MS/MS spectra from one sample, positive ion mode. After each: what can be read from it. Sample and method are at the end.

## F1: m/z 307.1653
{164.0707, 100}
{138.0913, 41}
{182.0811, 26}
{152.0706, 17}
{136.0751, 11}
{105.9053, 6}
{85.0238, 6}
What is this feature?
Ion formula C16H23N2O4+; adduct and structure open. It comes off at 3.0 min.
Peak formulas, by exact mass: 136.0751 = C8H10NO+ | 138.0913 = C8H12NO+ | 152.0706 = C8H10NO2+ | 164.0707 = C9H10NO2+ | 182.0811 = C9H12NO3+

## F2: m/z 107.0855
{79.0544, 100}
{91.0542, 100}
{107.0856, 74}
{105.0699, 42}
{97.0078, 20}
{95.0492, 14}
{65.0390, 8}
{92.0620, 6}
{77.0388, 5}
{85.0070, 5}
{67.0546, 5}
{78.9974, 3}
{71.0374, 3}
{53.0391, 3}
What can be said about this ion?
Ion formula C8H11+; adduct and structure open. It comes off at 3.1 min.
Peak formulas, by exact mass: 65.0390 = C5H5+ (C3H6 lost) | 67.0546 = C5H7+ (C3H4 lost) | 77.0388 = C6H5+ (C2H6 lost) | 79.0544 = C6H7+ (C2H4 lost) | 91.0542 = C7H7+ (CH4 lost) | 107.0856 = C8H11+ precursor

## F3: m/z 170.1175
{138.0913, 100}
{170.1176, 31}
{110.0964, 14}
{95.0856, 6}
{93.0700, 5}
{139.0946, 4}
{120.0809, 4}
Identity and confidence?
Likely formula C9H15NO2 ([M+H]+, ion C9H16NO2+). It comes off at 3.0 min.
Peak formulas, by exact mass: 93.0700 = C7H9+ (C2H7NO2 lost) | 95.0856 = C7H11+ (C2H5NO2 lost) | 110.0964 = C7H12N+ (C2H4O2 lost) | 138.0913 = C8H12NO+ (CH4O lost) | 170.1176 = C9H16NO2+ precursor

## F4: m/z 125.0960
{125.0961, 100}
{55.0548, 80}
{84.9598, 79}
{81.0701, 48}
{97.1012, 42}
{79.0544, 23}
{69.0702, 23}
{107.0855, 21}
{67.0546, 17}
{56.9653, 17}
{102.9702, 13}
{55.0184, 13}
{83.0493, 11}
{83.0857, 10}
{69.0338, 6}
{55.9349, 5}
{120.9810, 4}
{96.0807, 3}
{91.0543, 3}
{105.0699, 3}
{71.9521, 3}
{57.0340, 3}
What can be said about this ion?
Ion formula C8H13O+; adduct and structure open. It comes off at 3.2 min.
Peak formulas, by exact mass: 55.0184 = C3H3O+ (C5H10 lost) | 55.0548 = C4H7+ (C4H6O lost) | 67.0546 = C5H7+ (C3H6O lost) | 69.0338 = C4H5O+ (C4H8 lost) | 69.0702 = C5H9+ (C3H4O lost) | 79.0544 = C6H7+ (C2H6O lost) | 81.0701 = C6H9+ (C2H4O lost) | 83.0493 = C5H7O+ (C3H6 lost) | 83.0857 = C6H11+ (C2H2O lost) | 97.1012 = C7H13+ (CO lost) | 107.0855 = C8H11+ (H2O lost) | 125.0961 = C8H13O+ precursor

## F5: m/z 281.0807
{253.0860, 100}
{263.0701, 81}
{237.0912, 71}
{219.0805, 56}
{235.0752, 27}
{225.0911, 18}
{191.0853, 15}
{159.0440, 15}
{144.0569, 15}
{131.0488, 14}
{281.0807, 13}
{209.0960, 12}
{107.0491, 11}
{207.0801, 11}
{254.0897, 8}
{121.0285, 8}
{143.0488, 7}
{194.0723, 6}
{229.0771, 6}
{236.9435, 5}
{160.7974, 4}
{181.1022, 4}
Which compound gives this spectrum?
Ion formula C17H13O4+; adduct and structure open. It comes off at 3.2 min.
Peak formulas, by exact mass: 107.0491 = C7H7O+ | 121.0285 = C7H5O2+ | 131.0488 = C9H7O+ | 143.0488 = C10H7O+ | 144.0569 = C10H8O+• | 159.0440 = C10H7O2+ | 181.1022 = C14H13+ (C3O4 lost) | 191.0853 = C15H11+ (C2H2O4 lost) | 207.0801 = C15H11O+ (C2H2O3 lost) | 209.0960 = C15H13O+ (C2O3 lost) | 219.0805 = C16H11O+ (CH2O3 lost) | 225.0911 = C15H13O2+ (C2O2 lost) | 235.0752 = C16H11O2+ (CH2O2 lost) | 237.0912 = C16H13O2+ (CO2 lost) | 253.0860 = C16H13O3+ (CO lost) | 263.0701 = C17H11O3+ (H2O lost) | 281.0807 = C17H13O4+ precursor

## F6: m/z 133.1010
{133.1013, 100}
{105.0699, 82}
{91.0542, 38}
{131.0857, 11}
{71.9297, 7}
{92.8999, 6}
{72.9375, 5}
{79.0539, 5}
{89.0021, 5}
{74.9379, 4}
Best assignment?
Ion formula C10H13+; adduct and structure open. It comes off at 2.9 min.
Peak formulas, by exact mass: 79.0539 = C6H7+ (C4H6 lost) | 91.0542 = C7H7+ (C3H6 lost) | 105.0699 = C8H9+ (C2H4 lost) | 133.1013 = C10H13+ precursor

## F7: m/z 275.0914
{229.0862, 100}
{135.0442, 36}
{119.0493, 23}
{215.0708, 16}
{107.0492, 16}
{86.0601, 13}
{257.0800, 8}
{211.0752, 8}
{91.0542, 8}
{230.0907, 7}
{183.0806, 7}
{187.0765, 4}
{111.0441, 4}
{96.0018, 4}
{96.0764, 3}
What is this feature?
Likely formula C15H14O5 ([M+H]+, ion C15H15O5+). It comes off at 3.0 min.
Peak formulas, by exact mass: 91.0542 = C7H7+ | 107.0492 = C7H7O+ | 119.0493 = C8H7O+ | 135.0442 = C8H7O2+ | 183.0806 = C13H11O+ (C2H4O4 lost) | 211.0752 = C14H11O2+ (CH2O2 + H2O lost) | 215.0708 = C13H11O3+ (C2H4O2 lost) | 229.0862 = C14H13O3+ (CH2O2 lost) | 257.0800 = C15H13O4+ (H2O lost)

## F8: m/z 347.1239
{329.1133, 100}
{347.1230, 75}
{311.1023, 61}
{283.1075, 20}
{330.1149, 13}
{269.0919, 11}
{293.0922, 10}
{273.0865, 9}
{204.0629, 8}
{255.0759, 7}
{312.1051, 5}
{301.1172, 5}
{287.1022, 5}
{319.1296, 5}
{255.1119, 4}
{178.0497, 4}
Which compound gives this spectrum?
Likely formula C17H18N2O6 ([M+H]+, ion C17H19N2O6+). It comes off at 3.1 min.
Structure candidates for C17H18N2O6 [M+H]+, most likely first: O=Cc1cc(CCC(=O)O)c(Cc2[nH]c(C=O)cc2CCC(=O)O)[nH]1, p=0.21 | something else, p=0.79
Peak formulas, by exact mass: 255.0759 = C14H11N2O3+ (C3H8O3 lost) | 255.1119 = C15H15N2O2+ (C2H4O4 lost) | 269.0919 = C15H13N2O3+ (C2H6O3 lost) | 273.0865 = C14H13N2O4+ (C3H6O2 lost) | 283.1075 = C16H15N2O3+ (CH2O2 + H2O lost) | 287.1022 = C15H15N2O4+ (C2H4O2 lost) | 293.0922 = C17H13N2O3+ (3 H2O lost) | 311.1023 = C17H15N2O4+ (2 H2O lost) | 319.1296 = C16H19N2O5+ (CO lost) | 329.1133 = C17H17N2O5+ (H2O lost) | 347.1230 = C17H19N2O6+ precursor

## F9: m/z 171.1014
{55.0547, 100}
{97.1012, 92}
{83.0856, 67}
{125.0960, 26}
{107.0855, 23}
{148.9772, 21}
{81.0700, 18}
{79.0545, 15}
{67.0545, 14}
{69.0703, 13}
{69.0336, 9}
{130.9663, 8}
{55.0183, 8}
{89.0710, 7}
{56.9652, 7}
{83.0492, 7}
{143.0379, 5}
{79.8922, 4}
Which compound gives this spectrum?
Ion formula C9H15O3+; adduct and structure open. Likely class: Lactones. It comes off at 3.2 min.
Peak formulas, by exact mass: 55.0183 = C3H3O+ | 55.0547 = C4H7+ | 67.0545 = C5H7+ | 69.0336 = C4H5O+ | 69.0703 = C5H9+ | 79.0545 = C6H7+ (C3H8O3 lost) | 81.0700 = C6H9+ (C3H6O3 lost) | 83.0492 = C5H7O+ (C4H8O2 lost) | 83.0856 = C6H11+ (C3H4O3 lost) | 97.1012 = C7H13+ (C2H2O3 lost) | 107.0855 = C8H11+ (CH2O2 + H2O lost) | 125.0960 = C8H13O+ (CH2O2 lost)

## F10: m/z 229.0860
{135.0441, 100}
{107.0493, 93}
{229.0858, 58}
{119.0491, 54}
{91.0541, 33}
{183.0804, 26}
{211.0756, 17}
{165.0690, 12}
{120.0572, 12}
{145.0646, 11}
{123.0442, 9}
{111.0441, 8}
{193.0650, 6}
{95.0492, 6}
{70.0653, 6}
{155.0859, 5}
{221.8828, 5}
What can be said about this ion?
Ion formula C14H13O3+; adduct and structure open. It comes off at 2.9 min.
Peak formulas, by exact mass: 91.0541 = C7H7+ | 95.0492 = C6H7O+ | 107.0493 = C7H7O+ | 111.0441 = C6H7O2+ | 119.0491 = C8H7O+ | 120.0572 = C8H8O+• | 123.0442 = C7H7O2+ | 135.0441 = C8H7O2+ (C6H6O lost) | 145.0646 = C10H9O+ (C4H4O2 lost) | 155.0859 = C12H11+ (C2H2O3 lost) | 165.0690 = C13H9+ (CH2O2 + H2O lost) | 183.0804 = C13H11O+ (CH2O2 lost) | 193.0650 = C14H9O+ (2 H2O lost) | 211.0756 = C14H11O2+ (H2O lost) | 229.0858 = C14H13O3+ precursor

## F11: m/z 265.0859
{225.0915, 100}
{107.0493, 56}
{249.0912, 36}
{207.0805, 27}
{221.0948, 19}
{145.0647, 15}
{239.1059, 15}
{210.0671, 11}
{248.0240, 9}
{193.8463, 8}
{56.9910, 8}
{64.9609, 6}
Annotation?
Tentative composition C17H13O3+. It comes off at 3.0 min.
Peak formulas, by exact mass: 107.0493 = C7H7O+ | 145.0647 = C10H9O+ | 207.0805 = C15H11O+ (C2H2O2 lost) | 210.0671 = C14H10O2+•

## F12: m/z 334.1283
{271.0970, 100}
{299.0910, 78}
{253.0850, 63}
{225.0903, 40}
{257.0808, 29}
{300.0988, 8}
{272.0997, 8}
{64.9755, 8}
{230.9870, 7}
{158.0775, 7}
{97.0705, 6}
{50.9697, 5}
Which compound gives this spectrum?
Likely formula C17H16O6 ([M+NH4]+, ion C17H20NO6+). It comes off at 3.2 min.
Structure candidates for C17H16O6 [M+NH4]+, most likely first: O=C(O)Cc1cc(Cc2ccc(O)c(CC(=O)O)c2)ccc1O, p=0.20 | O=C(O)CCc1ccc(O)c(-c2cc(CC(=O)O)ccc2O)c1 (in silico), p=0.04 | something else, p=0.76
Peak formulas, by exact mass: 225.0903 = C15H13O2+ | 257.0808 = C15H13O4+ (C2H7NO2 lost) | 271.0970 = C16H15O4+ (CH5NO2 lost) | 299.0910 = C17H15O5+ (H2O + NH3 lost)

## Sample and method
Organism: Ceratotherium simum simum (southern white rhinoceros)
Instrument: Q Exactive
Preparation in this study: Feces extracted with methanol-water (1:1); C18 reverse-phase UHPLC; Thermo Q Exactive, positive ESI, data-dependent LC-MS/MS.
Latitude and longitude as deposited: 32.88 N, 117.23 W
Setting: zoo
Material: feces
Health: healthy
Sex: female
Method: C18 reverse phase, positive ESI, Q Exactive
Extract: methanol-water (1:1)
Data set: SD Zoo - Rhino fecal samples 2019
